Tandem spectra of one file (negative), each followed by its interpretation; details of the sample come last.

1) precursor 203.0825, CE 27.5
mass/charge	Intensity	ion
116.0506	1000	C8H6N- (piece *c1c[nH]c2ccccc12)
203.0826	759	C11H11N2O2- (precursor)
74.0247	297	C2H4NO2- glycinate
142.0661	262	C10H8N-
72.0091	238	C2H2NO2-
159.0926	187	C10H11N2-
59.0137	91
159.0452	48
186.0561	41	C11H8NO2-
131.0503	37
117.0541	30
130.0663	30	C9H8N- (piece *Cc1c[nH]c2ccccc12)
What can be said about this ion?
Level 2: Tryptophan | C11H12N2O2 | [M-H]- | NC(Cc1c[nH]c2ccccc12)C(=O)O. (Organoheterocyclic compounds / Indoles and derivatives).

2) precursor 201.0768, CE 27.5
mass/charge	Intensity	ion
183.0661	1000	C9H11O4-
111.0452	798	C6H7O2-
157.0869	596	C8H13O3-
201.0767	469	C9H13O5- (precursor)
153.0557	186	C8H9O3-
139.0766	38
184.0697	38
127.0763	37
59.0138	36
155.0717	23
158.0900	20
What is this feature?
Ion C9H13O5-, likely [M-H]- of C9H14O5; structure open. Estimated probability 0.99.

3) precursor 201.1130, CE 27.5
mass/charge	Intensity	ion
201.1131	1000	C10H17O4- (precursor)
73.0294	814	C3H5O2-
97.0658	129	C6H9O-
99.0815	90	C6H11O-
183.1024	88	C10H15O3-
59.0138	87	C2H3O2-
127.0764	87	C7H11O2-
139.1127	67	C9H15O-
157.0868	48	C8H13O3-
57.0344	39	C3H5O-
127.1127	37	C8H15O-
155.1077	31
83.0503	29
85.0296	25
157.1233	23
109.0661	22
115.9208	22
139.0767	22
71.0502	21
181.0874	21
71.0138	17
What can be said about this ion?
The ion is C10H17O4-. Estimated probability 0.99.

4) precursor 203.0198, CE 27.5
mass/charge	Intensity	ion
112.9881	1000	C4HO4-
140.9830	925
99.0088	624	C4H3O3-
131.0349	597	C5H7O4-
71.0138	568	C3H3O2-
113.0244	526	C5H5O3-
75.0087	519	C2H3O3-
173.0090	425	C6H5O6-
98.0010	391	C4H2O3-•
101.0244	272	C4H5O3-
72.9930	215	C2HO3-
160.0406	209
145.0143	168	C5H5O5-
117.0194	165	C4H5O4-
59.0138	153	C2H3O2-
85.0295	146	C4H5O2-
53.0030	141	C3HO-
203.0193	140	C7H7O7- (precursor)
80.9982	134	C4HO2-
158.9937	115	C5H3O6-
89.0245	113	C3H5O3-
57.0344	111	C3H5O-
83.0137	110	C4H3O2-
69.9845	101
55.0186	88	C3H3O-
68.9981	88	C3HO2-
73.0294	87	C3H5O2-
96.9931	68	C4HO3-
Best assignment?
Ion C7H7O7-, likely [M-H]- of C7H8O7; structure open. Estimated probability 0.98.

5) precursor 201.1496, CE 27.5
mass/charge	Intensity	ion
201.1494	1000	C11H21O3- (precursor)
155.1440	55	C10H19O-
59.0137	44	C2H3O2-
183.1392	18	C11H19O2-
139.1126	9	C9H15O-
173.0607	8
69.0346	7	C4H5O-
127.1126	6	C8H15O-
95.0139	5
99.9258	5
127.0760	5	C7H11O2-
199.1337	5
What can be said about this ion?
The ion is C11H21O3-. Estimated probability 1.00.

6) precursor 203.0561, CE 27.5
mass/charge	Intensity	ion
203.0559	1000	C8H11O6- (precursor)
141.0557	396	C7H9O3-
75.0087	376	C2H3O3-
129.0558	63	C6H9O3-
101.0608	60	C5H9O2-
111.0451	54	C6H7O2-
145.0504	50	C6H9O4-
157.0506	47	C7H9O4-
71.0502	46	C4H7O-
72.9930	43	C2HO3-
68.9982	39	C3HO2-
115.0401	27	C5H7O3-
115.0762	16	C6H11O2-
99.0453	14
185.0450	14
142.0591	13
Which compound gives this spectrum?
The ion is C8H11O6-. Estimated probability 1.00.

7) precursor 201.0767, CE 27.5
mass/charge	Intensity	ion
183.0660	1000	C9H11O4-
111.0451	736	C6H7O2-
157.0868	551	C8H13O3-
201.0767	477	C9H13O5- (precursor)
153.0556	200	C8H9O3-
184.0696	44
139.0763	38
127.0765	37
59.0137	35
112.0485	29
109.0658	20
Best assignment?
Ion C9H13O5-, likely [M-H]- of C9H14O5; structure open. Estimated probability 0.99.

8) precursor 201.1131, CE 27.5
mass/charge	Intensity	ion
159.1026	1000	C8H15O3-
59.0138	771	C2H3O2-
113.0972	275	C7H13O-
141.0921	176	C8H13O2-
160.1058	31
201.1132	30	C10H17O4- (precursor)
Annotation?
The ion is C10H17O4-. Estimated probability 1.00.

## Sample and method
Species named by the depositors: Solanum nigrum
Acquired on: Q Exactive
Dataset: Reference metabolome of Solanum nigrum, several tissues, redundant spectra removed
